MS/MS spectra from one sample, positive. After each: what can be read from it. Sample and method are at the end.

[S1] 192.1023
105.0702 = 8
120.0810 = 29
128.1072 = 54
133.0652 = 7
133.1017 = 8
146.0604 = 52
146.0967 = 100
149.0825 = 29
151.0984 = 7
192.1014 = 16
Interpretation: The ion is C11H14NO2+. Confidence 1.00. RT = 453 s.
Peak formulas, by exact mass: 105.0702 = C8H9+ (C3H5NO2 lost); 120.0810 = C8H10N+ (C3H4O2 lost); 133.0652 = C9H9O+ (C2H5NO lost); 133.1017 = C10H13+ (CHNO2 lost); 146.0604 = C9H8NO+ (C2H6O lost); 146.0967 = C10H12N+ (CH2O2 lost); 192.1014 = C11H14NO2+ precursor

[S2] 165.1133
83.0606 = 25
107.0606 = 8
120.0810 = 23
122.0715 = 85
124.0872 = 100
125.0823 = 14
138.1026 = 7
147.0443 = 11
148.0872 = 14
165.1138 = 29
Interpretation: The ion is C8H13N4+. Confidence 1.00. RT = 453 s.
Peak formulas, by exact mass: 83.0606 = C4H7N2+ (C4H6N2 lost); 107.0606 = C6H7N2+ (C2H6N2 lost); 122.0715 = C6H8N3+ (C2H5N lost); 124.0872 = C6H10N3+ (C2H3N lost); 125.0823 = C5H9N4+ (C3H4 lost); 138.1026 = C7H12N3+ (HCN lost); 148.0872 = C8H10N3+ (NH3 lost); 165.1138 = C8H13N4+ precursor

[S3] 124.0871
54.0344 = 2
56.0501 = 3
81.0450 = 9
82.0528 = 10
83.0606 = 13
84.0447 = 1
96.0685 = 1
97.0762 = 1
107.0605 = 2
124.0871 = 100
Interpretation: The ion is C6H10N3+. Confidence 1.00. RT = 458 s.
Peak formulas, by exact mass: 54.0344 = C3H4N+ (C3H6N2 lost); 56.0501 = C3H6N+ (C3H4N2 lost); 81.0450 = C4H5N2+ (C2H5N lost); 83.0606 = C4H7N2+ (C2H3N lost); 97.0762 = C5H9N2+ (HCN lost); 107.0605 = C6H7N2+ (NH3 lost); 124.0871 = C6H10N3+ precursor

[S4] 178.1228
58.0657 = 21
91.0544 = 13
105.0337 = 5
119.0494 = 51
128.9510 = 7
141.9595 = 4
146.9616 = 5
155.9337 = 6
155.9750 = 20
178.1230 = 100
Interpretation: The ion is C11H16NO+. Confidence 1.00. RT = 463 s.
Peak formulas, by exact mass: 58.0657 = C3H8N+; 91.0544 = C7H7+ (C4H9NO lost); 105.0337 = C7H5O+ (C4H11N lost); 119.0494 = C8H7O+ (C3H9N lost); 178.1230 = C11H16NO+ precursor
Candidates for C11H16NO [M]+, with the chance of each: (2-formylphenyl)methyl-trimethylazanium, C[N+](C)(C)Cc1ccccc1C=O 0.28; trimethyl(phenacyl)azanium, C[N+](C)(C)CC(=O)c1ccccc1 0.17; (3-formylphenyl)methyl-trimethylazanium, C[N+](C)(C)Cc1cccc(C=O)c1 0.11; (4-formylphenyl)methyl-trimethylazanium, C[N+](C)(C)Cc1ccc(C=O)cc1 0.07; not listed 0.37

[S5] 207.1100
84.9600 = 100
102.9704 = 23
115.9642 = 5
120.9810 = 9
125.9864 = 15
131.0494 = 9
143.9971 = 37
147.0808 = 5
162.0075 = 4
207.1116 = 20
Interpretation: No confident match or formula. RT = 479 s

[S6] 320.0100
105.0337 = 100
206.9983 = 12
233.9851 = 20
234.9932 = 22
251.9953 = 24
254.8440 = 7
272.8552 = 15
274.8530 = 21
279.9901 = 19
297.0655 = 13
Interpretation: No annotation. RT = 482 s

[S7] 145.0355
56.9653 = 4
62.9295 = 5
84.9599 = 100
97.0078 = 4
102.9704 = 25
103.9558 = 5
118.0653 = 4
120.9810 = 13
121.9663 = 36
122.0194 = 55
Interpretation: Unknown. RT = 495 s

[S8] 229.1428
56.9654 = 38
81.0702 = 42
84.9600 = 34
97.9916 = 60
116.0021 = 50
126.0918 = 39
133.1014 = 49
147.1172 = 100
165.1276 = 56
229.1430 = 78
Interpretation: C12H21O4+; most likely C12H20O4 as [M+H]+. No structure assigned. Confidence 0.92. RT = 497 s.
Peak formulas, by exact mass: 81.0702 = C6H9+; 133.1014 = C10H13+ (C2H8O4 lost); 147.1172 = C11H15+ (CH6O4 lost); 165.1276 = C11H17O+ (CH2O2 + H2O lost); 229.1430 = C12H21O4+ precursor

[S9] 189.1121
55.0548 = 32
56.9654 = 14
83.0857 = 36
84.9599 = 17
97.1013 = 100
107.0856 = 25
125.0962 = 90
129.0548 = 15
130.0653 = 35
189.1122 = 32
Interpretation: C9H17O4+; most likely C9H16O4 as [M+H]+. No structure assigned. Confidence 0.98. RT = 510 s.
Peak formulas, by exact mass: 55.0548 = C4H7+; 83.0857 = C6H11+; 97.1013 = C7H13+ (C2H4O4 lost); 107.0856 = C8H11+ (CH6O4 lost); 125.0962 = C8H13O+ (CH2O2 + H2O lost); 129.0548 = C6H9O3+ (C3H8O lost); 189.1122 = C9H17O4+ precursor
Candidates for C9H16O4 [M+H]+, with the chance of each: Azelaic acid, O=C(O)CCCCCCCC(=O)O 0.30; not listed 0.70

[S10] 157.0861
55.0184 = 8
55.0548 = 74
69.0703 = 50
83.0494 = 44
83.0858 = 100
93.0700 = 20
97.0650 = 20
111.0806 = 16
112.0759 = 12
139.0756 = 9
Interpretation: The ion is C8H13O3+. Confidence 1.00. RT = 512 s.
Peak formulas, by exact mass: 55.0184 = C3H3O+; 55.0548 = C4H7+; 69.0703 = C5H9+ (C3H4O3 lost); 83.0494 = C5H7O+ (C3H6O2 lost); 83.0858 = C6H11+ (C2H2O3 lost); 93.0700 = C7H9+ (CH2O2 + H2O lost); 97.0650 = C6H9O+ (C2H4O2 lost); 111.0806 = C7H11O+ (CH2O2 lost); 139.0756 = C8H11O2+ (H2O lost)

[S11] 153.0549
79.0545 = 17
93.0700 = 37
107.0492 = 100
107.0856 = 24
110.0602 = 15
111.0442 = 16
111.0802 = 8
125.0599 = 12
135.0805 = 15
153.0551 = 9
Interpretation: The ion is C8H9O3+. Confidence 1.00. RT = 515 s.
Peak formulas, by exact mass: 79.0545 = C6H7+ (C2H2O3 lost); 107.0492 = C7H7O+ (CH2O2 lost); 111.0442 = C6H7O2+ (C2H2O lost); 125.0599 = C7H9O2+ (CO lost); 153.0551 = C8H9O3+ precursor

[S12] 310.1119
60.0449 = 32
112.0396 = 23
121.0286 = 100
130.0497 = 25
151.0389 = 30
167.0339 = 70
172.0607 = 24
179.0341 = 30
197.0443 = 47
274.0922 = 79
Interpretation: Putatively N-acetylneuraminate (C11H19NO9, [M+H]+): CC(O)=NC1C(O)CC(O)(C(=O)O)OC1C(O)C(O)CO Ambiguous: Aceneuramic acid (CC(=O)NC(C(O)CC(=O)C(=O)O)C(O)C(O)C(O)CO) fits too. Class: Organic oxygen compounds > Organooxygen compounds. RT = 524 s.
Peak formulas, by exact mass: 60.0449 = C2H6NO+; 112.0396 = C5H6NO2+; 121.0286 = C7H5O2+; 130.0497 = C5H8NO3+; 151.0389 = C8H7O3+; 167.0339 = C8H7O4+; 172.0607 = C7H10NO4+; 179.0341 = C9H7O4+; 197.0443 = C9H9O5+; 274.0922 = C11H16NO7+ (2 H2O lost)

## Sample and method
Organism or sample type: Homo sapiens
MS platform: Q Exactive
Preparation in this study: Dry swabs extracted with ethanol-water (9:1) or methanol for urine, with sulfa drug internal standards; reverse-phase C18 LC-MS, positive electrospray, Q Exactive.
Extract: methanol
Method: C18 positive ESI, Q Exactive
Material: urine
Clinical group: healthy
Data set: Amerindians UrbanizationGradient
Repository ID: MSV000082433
